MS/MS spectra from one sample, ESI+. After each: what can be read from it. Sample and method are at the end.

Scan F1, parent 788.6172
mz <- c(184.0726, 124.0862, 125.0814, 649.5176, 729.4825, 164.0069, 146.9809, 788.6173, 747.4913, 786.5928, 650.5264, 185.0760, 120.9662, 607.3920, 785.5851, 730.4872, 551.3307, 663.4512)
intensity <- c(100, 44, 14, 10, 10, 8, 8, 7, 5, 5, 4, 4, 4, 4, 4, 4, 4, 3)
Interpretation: Lipid PC 36:1 (C44H86NO8P, [M+H]+); chains and positions are not fixed. Estimated probability 0.92. RT = 705 s.
Peak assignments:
  649.5176 C36H74O7P+
  788.6173 C44H87NO8P+ precursor

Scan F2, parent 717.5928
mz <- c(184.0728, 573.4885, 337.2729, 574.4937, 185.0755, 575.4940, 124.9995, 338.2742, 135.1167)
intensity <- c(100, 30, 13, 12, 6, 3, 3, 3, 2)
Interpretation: Fragments are those of a sphingomyelin. Mass fits SM 35:1;O2, C40H81N2O6P, as [M+H]+. RT = 643 s.
Peak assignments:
  337.2729 C21H37O3+

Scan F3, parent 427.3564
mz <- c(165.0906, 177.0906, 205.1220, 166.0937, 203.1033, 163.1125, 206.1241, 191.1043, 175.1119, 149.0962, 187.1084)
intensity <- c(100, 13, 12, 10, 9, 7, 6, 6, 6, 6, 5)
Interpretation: The ion is C29H47O2+. Class: Prenol lipids. Estimated probability 0.94. RT = 615 s.
Candidates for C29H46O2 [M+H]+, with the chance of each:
  CC(C)=CCCC(C)=CCCC(C)CCCC1(C)CCc2c(C)c(O)c(C)c(C)c2O1, p=0.48
  something else, p=0.52
Peak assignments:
  149.0962 C10H13O+
  165.0906 C10H13O2+
  175.1119 C12H15O+
  177.0906 C11H13O2+
  205.1220 C13H17O2+

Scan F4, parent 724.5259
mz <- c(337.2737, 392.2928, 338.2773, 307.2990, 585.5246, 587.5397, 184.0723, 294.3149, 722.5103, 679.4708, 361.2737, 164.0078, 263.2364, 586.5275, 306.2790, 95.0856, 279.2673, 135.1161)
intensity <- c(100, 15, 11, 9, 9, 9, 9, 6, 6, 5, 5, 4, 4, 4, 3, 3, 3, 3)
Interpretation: Lipid PE O-36:5 (C41H74NO7P, [M+H]+); chains and positions are not fixed. Estimated probability 0.93. RT = 599 s.
Peak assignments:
  294.3149 C20H40N+
  307.2990 C21H39O+
  337.2737 C21H37O3+
  361.2737 C23H37O3+
  585.5246 C39H69O3+
  587.5397 C39H71O3+
  679.4708 C39H68O7P+ (C2H7N lost)

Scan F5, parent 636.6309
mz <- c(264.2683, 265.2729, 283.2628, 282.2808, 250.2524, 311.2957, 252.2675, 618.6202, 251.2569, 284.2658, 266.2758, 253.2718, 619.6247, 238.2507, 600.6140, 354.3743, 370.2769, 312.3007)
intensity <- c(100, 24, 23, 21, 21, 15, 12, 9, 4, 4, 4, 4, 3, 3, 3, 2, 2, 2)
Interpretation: Fragments are those of a ceramide. Mass fits Cer 18:1;O2/23:0, C41H81NO3, as [M+H]+. Double-bond positions are not determined. RT = 770 s.
Peak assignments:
  250.2524 C17H32N+
  252.2675 C17H34N+
  264.2683 C18H34N+
  283.2628 C18H35O2+

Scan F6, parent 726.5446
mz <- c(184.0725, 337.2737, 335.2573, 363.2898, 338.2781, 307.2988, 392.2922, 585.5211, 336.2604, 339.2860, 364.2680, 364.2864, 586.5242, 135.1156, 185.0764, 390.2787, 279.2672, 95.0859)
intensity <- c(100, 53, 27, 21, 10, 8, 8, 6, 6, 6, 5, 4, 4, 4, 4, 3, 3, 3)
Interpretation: The ion is C41H77NO7P+. Class: Glycerophospholipids. Estimated probability 0.95. RT = 658 s.
Peak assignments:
  307.2988 C21H39O+
  335.2573 C21H35O3+
  337.2737 C21H37O3+
  363.2898 C23H39O3+
  585.5211 C39H69O3+

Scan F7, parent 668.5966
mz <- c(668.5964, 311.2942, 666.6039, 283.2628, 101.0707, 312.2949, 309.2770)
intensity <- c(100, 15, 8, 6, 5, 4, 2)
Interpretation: Lipid Cer 42:3;O2 (C42H79NO3, [M+Na]+); chains and positions are not fixed. This ion alone may not settle the call. Estimated probability 0.90. RT = 786 s.
Peak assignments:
  283.2628 C18H35O2+
  311.2942 C20H39O2+
  668.5964 C42H79NNaO3+ precursor

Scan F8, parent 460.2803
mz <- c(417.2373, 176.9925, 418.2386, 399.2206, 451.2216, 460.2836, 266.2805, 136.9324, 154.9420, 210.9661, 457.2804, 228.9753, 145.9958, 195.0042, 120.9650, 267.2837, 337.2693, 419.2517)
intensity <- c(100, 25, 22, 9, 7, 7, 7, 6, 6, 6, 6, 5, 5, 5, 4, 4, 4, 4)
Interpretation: Lipid LPE O-16:1 (C21H44NO6P, [M+Na]+); chains and positions are not fixed. This ion alone may not settle the call. Estimated probability 0.91. RT = 429 s.
Peak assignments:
  176.9925 C3H7NaO5P+
  337.2693 C19H38NaO3+
  417.2373 C19H39NaO6P+ (C2H5N lost)
  419.2517 C19H41NaO6P+ (C2H3N lost)
  460.2836 C21H44NNaO6P+ precursor

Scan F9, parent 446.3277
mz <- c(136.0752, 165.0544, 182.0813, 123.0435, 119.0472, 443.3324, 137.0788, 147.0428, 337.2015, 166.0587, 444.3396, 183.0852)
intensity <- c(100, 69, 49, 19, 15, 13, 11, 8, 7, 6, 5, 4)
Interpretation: The ion is C27H44NO4+. Class: Carboxylic acids and derivatives. Estimated probability 1.00. RT = 493 s.
Peak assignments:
  123.0435 C7H7O2+
  136.0752 C8H10NO+
  147.0428 C9H7O2+
  165.0544 C9H9O3+
  182.0813 C9H12NO3+

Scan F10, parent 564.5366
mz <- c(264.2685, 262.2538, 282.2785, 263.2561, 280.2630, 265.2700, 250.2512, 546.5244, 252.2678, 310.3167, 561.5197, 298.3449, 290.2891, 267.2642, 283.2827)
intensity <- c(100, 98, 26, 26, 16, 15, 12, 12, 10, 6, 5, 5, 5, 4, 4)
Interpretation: ceramide; Cer 36:2;O2; C36H69NO3; [M+H]+. RT = 687 s.
Peak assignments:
  250.2512 C17H32N+
  252.2678 C17H34N+
  264.2685 C18H34N+
  280.2630 C18H34NO+
  282.2785 C18H36NO+
  298.3449 C20H44N+
  546.5244 C36H68NO2+ (H2O lost)

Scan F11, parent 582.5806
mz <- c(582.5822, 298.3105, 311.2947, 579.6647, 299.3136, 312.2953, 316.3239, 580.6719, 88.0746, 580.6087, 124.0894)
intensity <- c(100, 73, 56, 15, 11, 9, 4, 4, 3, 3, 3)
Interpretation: The ion is C37H76NO3+. Estimated probability 0.95. RT = 685 s.
Peak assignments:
  88.0746 C4H10NO+
  298.3105 C19H40NO+
  311.2947 C20H39O2+
  582.5822 C37H76NO3+ precursor

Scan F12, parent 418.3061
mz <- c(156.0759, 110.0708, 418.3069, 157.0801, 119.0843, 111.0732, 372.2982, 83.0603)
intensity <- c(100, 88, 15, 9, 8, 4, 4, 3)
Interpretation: Ion C24H40N3O3+, likely [M+H]+ of C24H39N3O3; structure open. Class: Carboxylic acids and derivatives. Estimated probability 0.98. RT = 394 s.
Peak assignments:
  110.0708 C5H8N3+
  119.0843 C9H11+
  156.0759 C6H10N3O2+
  372.2982 C23H38N3O+ (CH2O2 lost)
  418.3069 C24H40N3O3+ precursor

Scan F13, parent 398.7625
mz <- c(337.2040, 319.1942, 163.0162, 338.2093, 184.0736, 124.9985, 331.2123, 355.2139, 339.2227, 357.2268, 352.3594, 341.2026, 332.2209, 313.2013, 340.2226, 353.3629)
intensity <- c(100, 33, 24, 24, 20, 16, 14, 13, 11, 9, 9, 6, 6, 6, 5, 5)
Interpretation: Unassigned. RT = 487 s

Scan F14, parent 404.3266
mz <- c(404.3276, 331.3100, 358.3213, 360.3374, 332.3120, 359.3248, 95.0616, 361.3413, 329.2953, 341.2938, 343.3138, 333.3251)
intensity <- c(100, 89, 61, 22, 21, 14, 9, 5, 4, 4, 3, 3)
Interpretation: Ion C24H42N3O2+, likely [M+H]+ of C24H41N3O2; structure open. Estimated probability 0.97. RT = 379 s.
Candidates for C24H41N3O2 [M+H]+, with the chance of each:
  CCCCCCCCC=CCCCCCCCC1NC(C(=O)O)Cc2[nH]cnc21 (in silico), p=0.20
  something else, p=0.80
Peak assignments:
  329.2953 C22H37N2+ (C2H5NO2 lost)
  331.3100 C22H39N2+ (C2H3NO2 lost)
  358.3213 C23H40N3+ (CH2O2 lost)
  360.3374 C23H42N3+ (CO2 lost)
  404.3276 C24H42N3O2+ precursor

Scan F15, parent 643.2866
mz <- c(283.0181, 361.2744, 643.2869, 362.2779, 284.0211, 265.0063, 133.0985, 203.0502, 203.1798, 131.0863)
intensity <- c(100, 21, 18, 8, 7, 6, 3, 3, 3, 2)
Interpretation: Lipid LPI 20:4 (C29H49O12P, [M+Na]+); chains and positions are not fixed. Estimated probability 0.90. RT = 389 s.
Peak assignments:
  265.0063 C6H11NaO8P+
  283.0181 C6H13NaO9P+
  361.2744 C23H37O3+
  643.2869 C29H49NaO12P+ precursor

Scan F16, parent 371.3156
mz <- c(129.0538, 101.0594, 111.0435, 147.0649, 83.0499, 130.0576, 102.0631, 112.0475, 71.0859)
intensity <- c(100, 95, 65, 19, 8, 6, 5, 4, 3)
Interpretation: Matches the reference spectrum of Di(2-ethylhexyl) adipate. Formula C22H42O4, ion [M+H]+, structure CCCCC(CC)COC(=O)CCCCC(=O)OCC(CC)CCCC. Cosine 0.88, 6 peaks. RT = 583 s.
Peak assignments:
  71.0859 C5H11+
  101.0594 C5H9O2+
  111.0435 C6H7O2+
  129.0538 C6H9O3+
  147.0649 C6H11O4+

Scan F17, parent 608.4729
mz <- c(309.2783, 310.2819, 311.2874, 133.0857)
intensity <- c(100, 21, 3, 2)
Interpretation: Ion C32H66NO9+, likely [M+NH4]+ of C32H62O9; structure open. Class: Fatty Acyls. Estimated probability 0.99. RT = 541 s.
Candidates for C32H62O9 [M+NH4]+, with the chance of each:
  CCCCCCCCC=CCCCCCCCC(=O)OCCOCCOCCOCCOCCOCCOCCO (in silico), p=0.17
  something else, p=0.83
Peak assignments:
  309.2783 C20H37O2+

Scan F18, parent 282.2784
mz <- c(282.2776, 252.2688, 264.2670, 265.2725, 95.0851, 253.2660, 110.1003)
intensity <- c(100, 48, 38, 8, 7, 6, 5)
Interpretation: The ion is C18H36NO+. Estimated probability 1.00. RT = 400 s.
Peak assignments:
  95.0851 C7H11+
  252.2688 C17H34N+ (CH2O lost)
  264.2670 C18H34N+ (H2O lost)
  282.2776 C18H36NO+ precursor

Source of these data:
Source given for the study: food metagenome
MS platform: maXis
Sample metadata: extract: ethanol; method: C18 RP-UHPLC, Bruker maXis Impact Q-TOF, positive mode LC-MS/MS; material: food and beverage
Data set: Global Foodomics dataset 3500
